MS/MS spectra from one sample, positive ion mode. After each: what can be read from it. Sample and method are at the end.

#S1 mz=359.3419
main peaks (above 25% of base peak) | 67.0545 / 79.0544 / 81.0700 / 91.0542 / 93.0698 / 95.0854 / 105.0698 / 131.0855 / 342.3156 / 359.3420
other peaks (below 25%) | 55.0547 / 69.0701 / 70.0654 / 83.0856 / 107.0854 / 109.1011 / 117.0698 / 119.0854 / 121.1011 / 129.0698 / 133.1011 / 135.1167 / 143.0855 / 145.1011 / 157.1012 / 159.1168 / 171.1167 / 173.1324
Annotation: Likely formula C24H42N2 ([M+H]+, ion C24H43N2+). Confidence 0.87. RT 3.0 min.
Peaks: m/z 359.3420 C24H43N2+ precursor | m/z 342.3156 C24H40N+ (loss of NH3) | m/z 173.1324 C13H17+ (loss of C11H26N2) | m/z 171.1167 C13H15+ (loss of C11H28N2) | m/z 159.1168 C12H15+ | m/z 157.1012 C12H13+ | m/z 145.1011 C11H13+ | m/z 143.0855 C11H11+ | m/z 135.1167 C10H15+ | m/z 133.1011 C10H13+ | m/z 131.0855 C10H11+ | m/z 129.0698 C10H9+ | m/z 121.1011 C9H13+ | m/z 119.0854 C9H11+ | m/z 117.0698 C9H9+ | m/z 109.1011 C8H13+ | m/z 107.0854 C8H11+ | m/z 105.0698 C8H9+ | m/z 95.0854 C7H11+ | m/z 93.0698 C7H9+ | m/z 91.0542 C7H7+ | m/z 83.0856 C6H11+ | m/z 81.0700 C6H9+ | m/z 79.0544 C6H7+ | m/z 70.0654 C4H8N+ | m/z 69.0701 C5H9+ | m/z 67.0545 C5H7+ | m/z 55.0547 C4H7+

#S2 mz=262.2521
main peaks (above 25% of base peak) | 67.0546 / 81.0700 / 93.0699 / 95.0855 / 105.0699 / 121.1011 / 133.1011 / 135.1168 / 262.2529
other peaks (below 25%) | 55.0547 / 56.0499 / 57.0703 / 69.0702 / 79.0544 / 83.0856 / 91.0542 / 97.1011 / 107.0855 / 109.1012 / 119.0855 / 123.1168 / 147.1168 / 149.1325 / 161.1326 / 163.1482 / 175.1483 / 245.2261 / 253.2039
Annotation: Composition C18H32N+; not identified further. Confidence 1.00. RT 3.0 min.
Peaks: m/z 262.2529 C18H32N+ precursor | m/z 245.2261 C18H29+ (loss of NH3) | m/z 175.1483 C13H19+ (loss of C5H13N) | m/z 163.1482 C12H19+ (loss of C6H13N) | m/z 161.1326 C12H17+ (loss of C6H15N) | m/z 149.1325 C11H17+ (loss of C7H15N) | m/z 147.1168 C11H15+ (loss of C7H17N) | m/z 135.1168 C10H15+ (loss of C8H17N) | m/z 133.1011 C10H13+ (loss of C8H19N) | m/z 123.1168 C9H15+ (loss of C9H17N) | m/z 121.1011 C9H13+ (loss of C9H19N) | m/z 119.0855 C9H11+ (loss of C9H21N) | m/z 109.1012 C8H13+ (loss of C10H19N) | m/z 107.0855 C8H11+ (loss of C10H21N) | m/z 105.0699 C8H9+ (loss of C10H23N) | m/z 97.1011 C7H13+ (loss of C11H19N) | m/z 95.0855 C7H11+ (loss of C11H21N) | m/z 93.0699 C7H9+ (loss of C11H23N) | m/z 91.0542 C7H7+ (loss of C11H25N) | m/z 83.0856 C6H11+ (loss of C12H21N) | m/z 81.0700 C6H9+ (loss of C12H23N) | m/z 79.0544 C6H7+ (loss of C12H25N) | m/z 69.0702 C5H9+ (loss of C13H23N) | m/z 67.0546 C5H7+ (loss of C13H25N) | m/z 57.0703 C4H9+ | m/z 56.0499 C3H6N+ | m/z 55.0547 C4H7+

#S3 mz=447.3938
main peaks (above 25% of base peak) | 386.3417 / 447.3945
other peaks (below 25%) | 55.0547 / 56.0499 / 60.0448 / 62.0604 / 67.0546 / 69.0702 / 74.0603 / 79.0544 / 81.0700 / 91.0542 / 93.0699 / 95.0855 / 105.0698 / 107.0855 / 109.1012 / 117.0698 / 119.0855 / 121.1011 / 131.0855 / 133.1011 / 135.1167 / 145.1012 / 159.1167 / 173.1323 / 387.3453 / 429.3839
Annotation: Tentative composition C28H51N2O2+. Confidence 0.64. RT 3.0 min.
Peaks: m/z 447.3945 C28H51N2O2+ precursor | m/z 429.3839 C28H49N2O+ (loss of H2O) | m/z 386.3417 C26H44NO+ (loss of C2H7NO) | m/z 173.1323 C13H17+ | m/z 159.1167 C12H15+ | m/z 145.1012 C11H13+ | m/z 135.1167 C10H15+ | m/z 133.1011 C10H13+ | m/z 131.0855 C10H11+ | m/z 121.1011 C9H13+ | m/z 119.0855 C9H11+ | m/z 117.0698 C9H9+ | m/z 109.1012 C8H13+ | m/z 107.0855 C8H11+ | m/z 105.0698 C8H9+ | m/z 95.0855 C7H11+ | m/z 93.0699 C7H9+ | m/z 91.0542 C7H7+ | m/z 81.0700 C6H9+ | m/z 79.0544 C6H7+ | m/z 74.0603 C3H8NO+ | m/z 69.0702 C5H9+ | m/z 67.0546 C5H7+ | m/z 62.0604 C2H8NO+ | m/z 60.0448 C2H6NO+ | m/z 56.0499 C3H6N+ | m/z 55.0547 C4H7+

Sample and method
Source given for the study: environmental samples
Instrument: Q Exactive
Preparation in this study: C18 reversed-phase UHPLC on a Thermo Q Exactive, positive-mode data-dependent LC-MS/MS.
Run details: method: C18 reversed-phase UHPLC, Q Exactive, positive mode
Data set: EMP 500 Metabolomics
